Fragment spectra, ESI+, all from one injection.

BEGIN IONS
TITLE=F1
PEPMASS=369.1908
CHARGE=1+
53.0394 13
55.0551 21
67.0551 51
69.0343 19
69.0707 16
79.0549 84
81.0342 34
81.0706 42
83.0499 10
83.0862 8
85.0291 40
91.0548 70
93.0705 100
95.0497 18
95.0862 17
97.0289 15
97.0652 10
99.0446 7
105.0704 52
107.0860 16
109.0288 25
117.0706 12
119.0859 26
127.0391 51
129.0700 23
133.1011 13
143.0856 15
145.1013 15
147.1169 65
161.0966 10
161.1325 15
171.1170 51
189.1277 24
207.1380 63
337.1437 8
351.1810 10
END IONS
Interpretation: Ion formula C19H29O7+; adduct and structure open. Estimated probability 0.97. Collision energy 27.5.
Peak formulas, by exact mass: 351.1810 = C19H27O6+ (loss of H2O) | 207.1380 = C13H19O2+ | 189.1277 = C13H17O+ | 171.1170 = C13H15+ | 161.1325 = C12H17+ | 161.0966 = C11H13O+ | 147.1169 = C11H15+ | 145.1013 = C11H13+ | 143.0856 = C11H11+ | 133.1011 = C10H13+ | 129.0700 = C10H9+ | 127.0391 = C6H7O3+ | 119.0859 = C9H11+ | 117.0706 = C9H9+ | 109.0288 = C6H5O2+ | 107.0860 = C8H11+ | 105.0704 = C8H9+ | 99.0446 = C5H7O2+ | 97.0652 = C6H9O+ | 97.0289 = C5H5O2+ | 95.0862 = C7H11+ | 95.0497 = C6H7O+ | 93.0705 = C7H9+ | 91.0548 = C7H7+ | 85.0291 = C4H5O2+ | 83.0862 = C6H11+ | 83.0499 = C5H7O+ | 81.0706 = C6H9+ | 81.0342 = C5H5O+ | 79.0549 = C6H7+ | 69.0707 = C5H9+ | 69.0343 = C4H5O+ | 67.0551 = C5H7+ | 55.0551 = C4H7+ | 53.0394 = C4H5+

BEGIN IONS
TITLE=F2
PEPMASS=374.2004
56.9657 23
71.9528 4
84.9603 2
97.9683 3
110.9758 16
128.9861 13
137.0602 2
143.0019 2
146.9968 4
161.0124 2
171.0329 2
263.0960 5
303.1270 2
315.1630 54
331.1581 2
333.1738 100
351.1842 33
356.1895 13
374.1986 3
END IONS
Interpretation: No annotation. Collision energy 27.5.

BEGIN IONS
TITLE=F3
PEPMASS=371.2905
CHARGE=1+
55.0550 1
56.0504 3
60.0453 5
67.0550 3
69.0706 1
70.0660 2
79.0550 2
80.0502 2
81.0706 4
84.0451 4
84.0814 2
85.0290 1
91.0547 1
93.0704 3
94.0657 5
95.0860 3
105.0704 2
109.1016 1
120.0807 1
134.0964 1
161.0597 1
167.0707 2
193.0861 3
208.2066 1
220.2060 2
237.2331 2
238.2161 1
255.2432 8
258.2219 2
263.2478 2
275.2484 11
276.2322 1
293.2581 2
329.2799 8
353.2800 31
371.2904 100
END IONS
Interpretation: Likely formula C20H38N2O4 ([M+H]+, ion C20H39N2O4+). Estimated probability 0.84. Collision energy 27.5.
Peak formulas, by exact mass: 371.2904 = precursor | 353.2800 = C20H37N2O3+ (loss of H2O) | 329.2799 = C18H37N2O3+ (loss of C2H2O) | 275.2484 = C18H31N2+ (loss of C2H8O4) | 258.2219 = C18H28N+ | 255.2432 = C15H31N2O+ | 237.2331 = C15H29N2+ | 220.2060 = C15H26N+ | 193.0861 = C11H13O3+ | 167.0707 = C9H11O3+ | 105.0704 = C8H9+ | 95.0860 = C7H11+ | 94.0657 = C6H8N+ | 93.0704 = C7H9+ | 84.0814 = C5H10N+ | 84.0451 = C4H6NO+ | 81.0706 = C6H9+ | 80.0502 = C5H6N+ | 79.0550 = C6H7+ | 70.0660 = C4H8N+ | 69.0706 = C5H9+ | 67.0550 = C5H7+ | 60.0453 = C2H6NO+ | 56.0504 = C3H6N+ | 55.0550 = C4H7+

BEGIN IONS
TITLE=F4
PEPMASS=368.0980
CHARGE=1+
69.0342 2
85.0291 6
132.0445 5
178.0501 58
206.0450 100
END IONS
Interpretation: Ion formula C16H18NO9+; adduct and structure open. Estimated probability 1.00. Collision energy 27.5.
Peak formulas, by exact mass: 206.0450 = C10H8NO4+ | 178.0501 = C9H8NO3+ | 132.0445 = C8H6NO+ | 85.0291 = C4H5O2+

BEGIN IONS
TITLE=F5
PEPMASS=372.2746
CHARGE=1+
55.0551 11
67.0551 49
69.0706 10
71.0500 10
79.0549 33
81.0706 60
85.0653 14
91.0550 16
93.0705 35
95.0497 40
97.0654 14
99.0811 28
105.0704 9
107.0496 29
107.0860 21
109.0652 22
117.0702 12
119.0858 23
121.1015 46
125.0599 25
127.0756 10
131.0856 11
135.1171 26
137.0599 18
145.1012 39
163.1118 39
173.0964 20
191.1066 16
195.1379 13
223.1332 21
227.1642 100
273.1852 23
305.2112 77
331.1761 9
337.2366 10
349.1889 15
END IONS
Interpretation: Likely formula C20H34O5 ([M+NH4]+, ion C20H38NO5+). Estimated probability 0.96. Collision energy 27.5.
Peak formulas, by exact mass: 305.2112 = C19H29O3+ (loss of CH9NO2) | 273.1852 = C18H25O2+ (loss of C2H13NO3) | 227.1642 = C13H23O3+ | 195.1379 = C12H19O2+ | 191.1066 = C12H15O2+ | 173.0964 = C12H13O+ | 163.1118 = C11H15O+ | 145.1012 = C11H13+ | 137.0599 = C8H9O2+ | 135.1171 = C10H15+ | 131.0856 = C10H11+ | 127.0756 = C7H11O2+ | 125.0599 = C7H9O2+ | 121.1015 = C9H13+ | 119.0858 = C9H11+ | 117.0702 = C9H9+ | 109.0652 = C7H9O+ | 107.0860 = C8H11+ | 107.0496 = C7H7O+ | 105.0704 = C8H9+ | 99.0811 = C6H11O+ | 97.0654 = C6H9O+ | 95.0497 = C6H7O+ | 93.0705 = C7H9+ | 91.0550 = C7H7+ | 85.0653 = C5H9O+ | 81.0706 = C6H9+ | 79.0549 = C6H7+ | 71.0500 = C4H7O+ | 69.0706 = C5H9+ | 67.0551 = C5H7+ | 55.0551 = C4H7+

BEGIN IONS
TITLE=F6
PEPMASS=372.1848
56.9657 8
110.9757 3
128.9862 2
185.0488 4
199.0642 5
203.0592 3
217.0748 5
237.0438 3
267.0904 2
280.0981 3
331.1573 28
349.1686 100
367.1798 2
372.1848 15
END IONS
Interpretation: Unassigned. Collision energy 27.5.

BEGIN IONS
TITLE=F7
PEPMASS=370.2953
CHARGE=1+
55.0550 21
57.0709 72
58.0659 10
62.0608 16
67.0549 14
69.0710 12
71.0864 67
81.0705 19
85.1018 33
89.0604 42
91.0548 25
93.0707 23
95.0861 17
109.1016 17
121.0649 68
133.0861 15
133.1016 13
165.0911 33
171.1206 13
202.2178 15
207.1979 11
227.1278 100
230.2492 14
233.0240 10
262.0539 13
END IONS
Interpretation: Likely formula C21H36O4 ([M+NH4]+, ion C21H40NO4+). Estimated probability 0.90. Collision energy 27.5.
Peak formulas, by exact mass: 230.2492 = C14H32NO+ | 227.1278 = C12H19O4+ | 202.2178 = C12H28NO+ | 165.0911 = C10H13O2+ | 133.1016 = C10H13+ | 121.0649 = C8H9O+ | 109.1016 = C8H13+ | 95.0861 = C7H11+ | 93.0707 = C7H9+ | 91.0548 = C7H7+ | 85.1018 = C6H13+ | 81.0705 = C6H9+ | 71.0864 = C5H11+ | 69.0710 = C5H9+ | 67.0549 = C5H7+ | 57.0709 = C4H9+ | 55.0550 = C4H7+
Possible structures for C21H36O4 [M+NH4]+ (probability): CCCCCCC(C)(C)c1ccc(OCCOCCOCCO)cc1: 0.30 | not listed: 0.70

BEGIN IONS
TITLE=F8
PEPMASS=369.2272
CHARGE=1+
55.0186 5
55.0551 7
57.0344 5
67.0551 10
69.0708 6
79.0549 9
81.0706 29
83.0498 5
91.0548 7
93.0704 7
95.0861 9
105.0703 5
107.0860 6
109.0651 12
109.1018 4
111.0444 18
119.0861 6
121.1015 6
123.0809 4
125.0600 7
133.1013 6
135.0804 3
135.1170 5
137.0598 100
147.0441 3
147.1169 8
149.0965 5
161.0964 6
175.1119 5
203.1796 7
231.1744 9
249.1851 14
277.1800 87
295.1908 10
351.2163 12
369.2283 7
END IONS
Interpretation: Ion formula C20H33O6+; adduct and structure open. Estimated probability 0.92. Collision energy 27.5.
Peak formulas, by exact mass: 369.2283 = precursor | 295.1908 = C17H27O4+ (loss of C3H6O2) | 277.1800 = C17H25O3+ (loss of C3H8O3) | 249.1851 = C16H25O2+ | 231.1744 = C16H23O+ | 203.1796 = C15H23+ | 175.1119 = C12H15O+ | 161.0964 = C11H13O+ | 149.0965 = C10H13O+ | 147.1169 = C11H15+ | 137.0598 = C8H9O2+ | 135.1170 = C10H15+ | 133.1013 = C10H13+ | 125.0600 = C7H9O2+ | 121.1015 = C9H13+ | 119.0861 = C9H11+ | 111.0444 = C6H7O2+ | 109.1018 = C8H13+ | 109.0651 = C7H9O+ | 107.0860 = C8H11+ | 105.0703 = C8H9+ | 95.0861 = C7H11+ | 93.0704 = C7H9+ | 91.0548 = C7H7+ | 83.0498 = C5H7O+ | 81.0706 = C6H9+ | 79.0549 = C6H7+ | 69.0708 = C5H9+ | 67.0551 = C5H7+ | 57.0344 = C3H5O+ | 55.0551 = C4H7+ | 55.0186 = C3H3O+

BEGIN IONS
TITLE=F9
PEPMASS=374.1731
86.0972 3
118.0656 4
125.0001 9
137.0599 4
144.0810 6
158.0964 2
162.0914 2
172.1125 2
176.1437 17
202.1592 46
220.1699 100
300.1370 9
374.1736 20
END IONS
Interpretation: Unassigned. Collision energy 27.5.

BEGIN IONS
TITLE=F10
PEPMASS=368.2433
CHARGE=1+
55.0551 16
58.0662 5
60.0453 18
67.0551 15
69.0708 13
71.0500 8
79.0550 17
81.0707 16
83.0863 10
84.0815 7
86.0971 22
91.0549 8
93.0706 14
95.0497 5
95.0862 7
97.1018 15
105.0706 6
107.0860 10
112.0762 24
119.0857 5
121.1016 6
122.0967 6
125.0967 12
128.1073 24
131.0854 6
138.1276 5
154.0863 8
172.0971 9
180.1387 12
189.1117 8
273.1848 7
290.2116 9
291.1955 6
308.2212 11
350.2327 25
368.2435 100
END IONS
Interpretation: Ion formula C20H34NO5+; adduct and structure open. Estimated probability 0.98. Collision energy 27.5.
Peak formulas, by exact mass: 368.2435 = precursor | 350.2327 = C20H32NO4+ (loss of H2O) | 291.1955 = C18H27O3+ (loss of C2H7NO2) | 290.2116 = C18H28NO2+ (loss of C2H6O3) | 273.1848 = C18H25O2+ (loss of C2H9NO3) | 180.1387 = C11H18NO+ | 172.0971 = C8H14NO3+ | 154.0863 = C8H12NO2+ | 138.1276 = C9H16N+ | 131.0854 = C10H11+ | 128.1073 = C7H14NO+ | 125.0967 = C8H13O+ | 122.0967 = C8H12N+ | 121.1016 = C9H13+ | 119.0857 = C9H11+ | 112.0762 = C6H10NO+ | 107.0860 = C8H11+ | 105.0706 = C8H9+ | 97.1018 = C7H13+ | 95.0862 = C7H11+ | 95.0497 = C6H7O+ | 93.0706 = C7H9+ | 91.0549 = C7H7+ | 86.0971 = C5H12N+ | 84.0815 = C5H10N+ | 83.0863 = C6H11+ | 81.0707 = C6H9+ | 79.0550 = C6H7+ | 71.0500 = C4H7O+ | 69.0708 = C5H9+ | 67.0551 = C5H7+ | 60.0453 = C2H6NO+ | 58.0662 = C3H8N+ | 55.0551 = C4H7+

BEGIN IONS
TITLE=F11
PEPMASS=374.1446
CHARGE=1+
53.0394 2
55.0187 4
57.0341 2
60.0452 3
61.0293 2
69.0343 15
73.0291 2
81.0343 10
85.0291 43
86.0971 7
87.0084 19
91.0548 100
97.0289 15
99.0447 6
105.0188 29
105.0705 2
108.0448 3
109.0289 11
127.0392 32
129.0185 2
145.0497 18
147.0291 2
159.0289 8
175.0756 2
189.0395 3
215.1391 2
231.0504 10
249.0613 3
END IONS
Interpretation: Ion formula C16H24NO9+; adduct and structure open. Estimated probability 1.00. Collision energy 27.5.
Peak formulas, by exact mass: 231.0504 = C9H11O7+ | 159.0289 = C6H7O5+ | 145.0497 = C6H9O4+ | 127.0392 = C6H7O3+ | 109.0289 = C6H5O2+ | 105.0188 = C3H5O4+ | 99.0447 = C5H7O2+ | 97.0289 = C5H5O2+ | 91.0548 = C7H7+ | 87.0084 = C3H3O3+ | 85.0291 = C4H5O2+ | 81.0343 = C5H5O+ | 69.0343 = C4H5O+

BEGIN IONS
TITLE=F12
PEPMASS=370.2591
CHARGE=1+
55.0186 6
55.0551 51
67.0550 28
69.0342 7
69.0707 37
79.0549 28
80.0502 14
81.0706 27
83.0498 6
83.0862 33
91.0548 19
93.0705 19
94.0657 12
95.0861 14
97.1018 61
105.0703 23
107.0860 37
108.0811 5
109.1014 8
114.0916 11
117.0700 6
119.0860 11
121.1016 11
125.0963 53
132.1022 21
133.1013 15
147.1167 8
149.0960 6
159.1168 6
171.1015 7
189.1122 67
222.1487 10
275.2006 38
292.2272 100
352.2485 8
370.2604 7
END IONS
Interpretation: Ion formula C20H36NO5+; adduct and structure open. Estimated probability 0.99. Collision energy 27.5.
Peak formulas, by exact mass: 370.2604 = precursor | 352.2485 = C20H34NO4+ (loss of H2O) | 292.2272 = C18H30NO2+ (loss of C2H6O3) | 275.2006 = C18H27O2+ (loss of C2H9NO3) | 222.1487 = C13H20NO2+ | 189.1122 = C9H17O4+ | 171.1015 = C9H15O3+ | 159.1168 = C12H15+ | 149.0960 = C10H13O+ | 147.1167 = C11H15+ | 133.1013 = C10H13+ | 132.1022 = C6H14NO2+ | 125.0963 = C8H13O+ | 121.1016 = C9H13+ | 119.0860 = C9H11+ | 117.0700 = C9H9+ | 114.0916 = C6H12NO+ | 109.1014 = C8H13+ | 108.0811 = C7H10N+ | 107.0860 = C8H11+ | 105.0703 = C8H9+ | 97.1018 = C7H13+ | 95.0861 = C7H11+ | 94.0657 = C6H8N+ | 93.0705 = C7H9+ | 91.0548 = C7H7+ | 83.0862 = C6H11+ | 83.0498 = C5H7O+ | 81.0706 = C6H9+ | 80.0502 = C5H6N+ | 79.0549 = C6H7+ | 69.0707 = C5H9+ | 69.0342 = C4H5O+ | 67.0550 = C5H7+ | 55.0551 = C4H7+ | 55.0186 = C3H3O+

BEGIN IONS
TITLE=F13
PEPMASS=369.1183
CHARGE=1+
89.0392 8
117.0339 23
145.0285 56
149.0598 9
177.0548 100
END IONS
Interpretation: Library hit: 4-Feruloylquinic acid; C17H20O9; [M+H]+; C1C(O)C(OC(=O)C=Cc2ccc(O)c(OC)c2)C(O)CC1(O)C(=O)O. Could also be 3-O-Feruloylquinic acid (COc1cc(C=CC(=O)OC2CC(O)(C(=O)O)CC(O)C2O)ccc1O). Collision energy 27.5.
Peak formulas, by exact mass: 177.0548 = C10H9O3+ | 149.0598 = C9H9O2+ | 145.0285 = C9H5O2+ | 117.0339 = C8H5O+ | 89.0392 = C7H5+

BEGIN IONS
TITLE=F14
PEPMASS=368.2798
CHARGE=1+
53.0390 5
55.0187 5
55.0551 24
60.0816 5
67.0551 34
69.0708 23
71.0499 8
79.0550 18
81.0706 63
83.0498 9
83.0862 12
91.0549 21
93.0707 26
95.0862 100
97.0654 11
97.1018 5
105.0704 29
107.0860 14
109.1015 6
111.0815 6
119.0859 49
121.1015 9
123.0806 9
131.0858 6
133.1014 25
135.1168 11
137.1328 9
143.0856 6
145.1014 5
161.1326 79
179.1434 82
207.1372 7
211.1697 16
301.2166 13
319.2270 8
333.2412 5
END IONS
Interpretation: Likely formula C21H34O4 ([M+NH4]+, ion C21H38NO4+). Estimated probability 0.94. Collision energy 27.5.
Peak formulas, by exact mass: 319.2270 = C20H31O3+ (loss of CH7NO) | 301.2166 = C20H29O2+ (loss of CH9NO2) | 211.1697 = C13H23O2+ | 179.1434 = C12H19O+ | 161.1326 = C12H17+ | 145.1014 = C11H13+ | 143.0856 = C11H11+ | 137.1328 = C10H17+ | 135.1168 = C10H15+ | 133.1014 = C10H13+ | 131.0858 = C10H11+ | 123.0806 = C8H11O+ | 121.1015 = C9H13+ | 119.0859 = C9H11+ | 111.0815 = C7H11O+ | 109.1015 = C8H13+ | 107.0860 = C8H11+ | 105.0704 = C8H9+ | 97.1018 = C7H13+ | 97.0654 = C6H9O+ | 95.0862 = C7H11+ | 93.0707 = C7H9+ | 91.0549 = C7H7+ | 83.0862 = C6H11+ | 83.0498 = C5H7O+ | 81.0706 = C6H9+ | 79.0550 = C6H7+ | 71.0499 = C4H7O+ | 69.0708 = C5H9+ | 67.0551 = C5H7+ | 55.0551 = C4H7+ | 55.0187 = C3H3O+ | 53.0390 = C4H5+

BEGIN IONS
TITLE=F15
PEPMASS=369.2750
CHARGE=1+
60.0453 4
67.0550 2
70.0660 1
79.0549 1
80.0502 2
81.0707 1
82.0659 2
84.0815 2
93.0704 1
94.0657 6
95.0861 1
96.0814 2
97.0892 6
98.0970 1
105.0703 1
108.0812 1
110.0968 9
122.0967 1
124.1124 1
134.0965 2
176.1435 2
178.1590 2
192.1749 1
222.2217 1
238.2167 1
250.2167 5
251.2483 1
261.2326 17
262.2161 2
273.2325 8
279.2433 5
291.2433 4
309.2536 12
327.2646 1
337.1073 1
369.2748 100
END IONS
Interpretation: Likely formula C20H36N2O4 ([M+H]+, ion C20H37N2O4+). Estimated probability 0.72. Collision energy 27.5.
Peak formulas, by exact mass: 369.2748 = precursor | 327.2646 = C18H35N2O3+ (loss of C2H2O) | 309.2536 = C18H33N2O2+ (loss of C2H4O2) | 291.2433 = C18H31N2O+ (loss of C2H6O3) | 279.2433 = C17H31N2O+ (loss of C3H6O3) | 273.2325 = C18H29N2+ (loss of C2H8O4) | 261.2326 = C17H29N2+ | 251.2483 = C16H31N2+ | 250.2167 = C16H28NO+ | 238.2167 = C15H28NO+ | 222.2217 = C15H28N+ | 192.1749 = C13H22N+ | 178.1590 = C12H20N+ | 176.1435 = C12H18N+ | 134.0965 = C9H12N+ | 124.1124 = C8H14N+ | 122.0967 = C8H12N+ | 110.0968 = C7H12N+ | 108.0812 = C7H10N+ | 105.0703 = C8H9+ | 98.0970 = C6H12N+ | 96.0814 = C6H10N+ | 95.0861 = C7H11+ | 94.0657 = C6H8N+ | 93.0704 = C7H9+ | 84.0815 = C5H10N+ | 82.0659 = C5H8N+ | 81.0707 = C6H9+ | 80.0502 = C5H6N+ | 79.0549 = C6H7+ | 70.0660 = C4H8N+ | 67.0550 = C5H7+ | 60.0453 = C2H6NO+

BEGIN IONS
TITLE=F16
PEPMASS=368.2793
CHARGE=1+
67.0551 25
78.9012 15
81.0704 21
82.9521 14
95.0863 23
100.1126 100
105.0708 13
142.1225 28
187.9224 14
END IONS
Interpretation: Ion formula C21H38NO4+; adduct and structure open. Estimated probability 0.98. Collision energy 27.5.
Peak formulas, by exact mass: 142.1225 = C8H16NO+ | 105.0708 = C8H9+ | 100.1126 = C6H14N+ | 95.0863 = C7H11+ | 81.0704 = C6H9+ | 67.0551 = C5H7+

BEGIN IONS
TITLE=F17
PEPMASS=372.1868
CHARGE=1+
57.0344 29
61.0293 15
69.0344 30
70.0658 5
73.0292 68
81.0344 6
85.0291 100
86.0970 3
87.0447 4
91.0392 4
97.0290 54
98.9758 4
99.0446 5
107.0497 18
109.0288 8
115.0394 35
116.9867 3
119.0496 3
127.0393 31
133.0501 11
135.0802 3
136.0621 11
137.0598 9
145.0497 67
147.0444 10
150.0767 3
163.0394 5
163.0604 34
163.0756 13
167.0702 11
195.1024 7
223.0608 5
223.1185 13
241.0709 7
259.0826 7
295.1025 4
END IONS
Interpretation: Likely formula C14H26O10 ([M+NH4]+, ion C14H30NO10+). Estimated probability 0.97. Collision energy 27.5.
Peak formulas, by exact mass: 295.1025 = C11H19O9+ (loss of C3H11NO) | 259.0826 = C11H15O7+ | 241.0709 = C11H13O6+ | 223.1185 = C9H19O6+ | 195.1024 = C11H15O3+ | 167.0702 = C9H11O3+ | 163.0756 = C10H11O2+ | 163.0604 = C6H11O5+ | 163.0394 = C9H7O3+ | 147.0444 = C9H7O2+ | 145.0497 = C6H9O4+ | 137.0598 = C8H9O2+ | 133.0501 = C5H9O4+ | 127.0393 = C6H7O3+ | 115.0394 = C5H7O3+ | 109.0288 = C6H5O2+ | 107.0497 = C7H7O+ | 99.0446 = C5H7O2+ | 97.0290 = C5H5O2+ | 91.0392 = C3H7O3+ | 85.0291 = C4H5O2+ | 81.0344 = C5H5O+ | 73.0292 = C3H5O2+ | 69.0344 = C4H5O+ | 61.0293 = C2H5O2+ | 57.0344 = C3H5O+
Possible structures for C14H26O10 [M+NH4]+ (probability): CCCOC1OC(COC2OCC(O)C(O)C2O)C(O)C(O)C1O: 0.25 | CC(C)OC1OC(COC2OCC(O)C(O)C2O)C(O)C(O)C1O: 0.04 | not listed: 0.71

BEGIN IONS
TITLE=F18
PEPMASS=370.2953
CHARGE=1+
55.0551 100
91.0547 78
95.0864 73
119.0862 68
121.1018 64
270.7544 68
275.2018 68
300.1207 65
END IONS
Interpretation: Ion formula C21H40NO4+; adduct and structure open. Estimated probability 0.98. Collision energy 27.5.
Peak formulas, by exact mass: 275.2018 = C18H27O2+ (loss of C3H13NO2) | 121.1018 = C9H13+ | 119.0862 = C9H11+ | 95.0864 = C7H11+ | 91.0547 = C7H7+ | 55.0551 = C4H7+

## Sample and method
Species named by the depositors: Broussonetia papyrifera
Instrument: Q Exactive
Dataset: Reference metabolome of Broussonetia papyrifera, several tissues, redundant spectra removed
